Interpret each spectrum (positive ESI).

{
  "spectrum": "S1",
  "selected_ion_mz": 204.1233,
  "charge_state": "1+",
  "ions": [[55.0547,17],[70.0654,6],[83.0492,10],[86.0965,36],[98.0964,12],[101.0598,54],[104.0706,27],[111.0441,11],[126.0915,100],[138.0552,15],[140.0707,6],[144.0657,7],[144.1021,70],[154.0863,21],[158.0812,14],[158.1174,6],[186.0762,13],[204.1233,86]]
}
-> The ion is C9H18NO4+. Estimated probability 1.00. Retention 21 s.
Peak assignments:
  55.0547 C4H7+
  70.0654 C4H8N+
  83.0492 C5H7O+
  86.0965 C5H12N+
  98.0964 C6H12N+
  101.0598 C5H9O2+
  104.0706 C4H10NO2+
  111.0441 C6H7O2+
  126.0915 C7H12NO+
  138.0552 C7H8NO2+
  140.0707 C7H10NO2+
  144.0657 C6H10NO3+
  144.1021 C7H14NO2+
  154.0863 C8H12NO2+
  158.0812 C7H12NO3+
  158.1174 C8H16NO2+
  204.1233 C9H18NO4+ (precursor)

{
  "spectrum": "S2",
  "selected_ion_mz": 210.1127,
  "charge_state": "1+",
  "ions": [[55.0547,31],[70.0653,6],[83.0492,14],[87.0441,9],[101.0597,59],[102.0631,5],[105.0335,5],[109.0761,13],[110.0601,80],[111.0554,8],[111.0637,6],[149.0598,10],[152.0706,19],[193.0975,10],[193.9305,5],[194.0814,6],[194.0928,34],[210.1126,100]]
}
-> The ion is C11H16NO3+. Estimated probability 0.99. Retention 25 s.
Candidates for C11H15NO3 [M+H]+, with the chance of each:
  5-(4-methyl-2-oxo-1-pyridinyl)pentanoic acid, Cc1ccn(CCCCC(=O)O)c(=O)c1 0.06
  5-(3-methyl-2-oxo-1-pyridinyl)pentanoic acid, Cc1cccn(CCCCC(=O)O)c1=O 0.04
  something else 0.90
Peak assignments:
  55.0547 C4H7+
  70.0653 C4H8N+
  83.0492 C5H7O+
  87.0441 C4H7O2+
  101.0597 C5H9O2+
  105.0335 C7H5O+
  110.0601 C6H8NO+
  149.0598 C9H9O2+
  152.0706 C8H10NO2+
  194.0814 C10H12NO3+
  210.1126 C11H16NO3+ (precursor)

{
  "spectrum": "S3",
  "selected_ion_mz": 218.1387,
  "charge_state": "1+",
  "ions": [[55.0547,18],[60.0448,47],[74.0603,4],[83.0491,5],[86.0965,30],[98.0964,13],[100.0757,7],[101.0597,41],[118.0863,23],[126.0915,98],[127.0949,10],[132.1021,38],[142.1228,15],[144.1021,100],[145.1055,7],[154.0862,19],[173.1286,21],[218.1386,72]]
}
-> The ion is C10H20NO4+. Estimated probability 1.00. Retention 33 s.
Peak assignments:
  55.0547 C4H7+
  60.0448 C2H6NO+
  83.0491 C5H7O+
  86.0965 C5H12N+
  98.0964 C6H12N+
  100.0757 C5H10NO+
  101.0597 C5H9O2+
  118.0863 C5H12NO2+
  126.0915 C7H12NO+
  132.1021 C6H14NO2+
  142.1228 C8H16NO+
  144.1021 C7H14NO2+
  154.0862 C8H12NO2+
  218.1386 C10H20NO4+ (precursor)

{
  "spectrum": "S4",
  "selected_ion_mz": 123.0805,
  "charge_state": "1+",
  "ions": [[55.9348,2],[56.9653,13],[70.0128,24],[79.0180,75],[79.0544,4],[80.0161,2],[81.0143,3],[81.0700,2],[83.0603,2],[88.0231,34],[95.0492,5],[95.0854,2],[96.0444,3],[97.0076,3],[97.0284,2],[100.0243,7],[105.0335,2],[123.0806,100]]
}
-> Ion C8H11O+, likely [M+H]+ of C8H10O; structure open. Estimated probability 0.97. Retention 71 s.
Peak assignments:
  79.0180 C5H3O+
  79.0544 C6H7+
  95.0492 C6H7O+
  123.0806 C8H11O+ (precursor)

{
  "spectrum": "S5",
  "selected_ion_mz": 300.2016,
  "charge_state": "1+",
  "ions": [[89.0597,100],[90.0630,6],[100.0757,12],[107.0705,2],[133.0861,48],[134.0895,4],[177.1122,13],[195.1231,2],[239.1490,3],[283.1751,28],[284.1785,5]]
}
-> C12H26O7, seen as [M+NH4]+; assigned to Hexaethylene glycol, OCCOCCOCCOCCOCCOCCO. Likely class: Organooxygen compounds. Estimated probability 0.93. Retention 111 s.
Candidates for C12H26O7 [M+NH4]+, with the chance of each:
  Hexaethylene glycol, OCCOCCOCCOCCOCCOCCO 0.93
  something else 0.07
Peak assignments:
  89.0597 C4H9O2+
  133.0861 C6H13O3+
  283.1751 C12H27O7+

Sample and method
Organism or sample type: Homo sapiens
Instrument: Q Exactive
Sample: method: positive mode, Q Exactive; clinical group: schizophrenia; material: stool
Dataset: Schizophrenia and aging study
Tags: Metabolomics, Stool, LC/MS
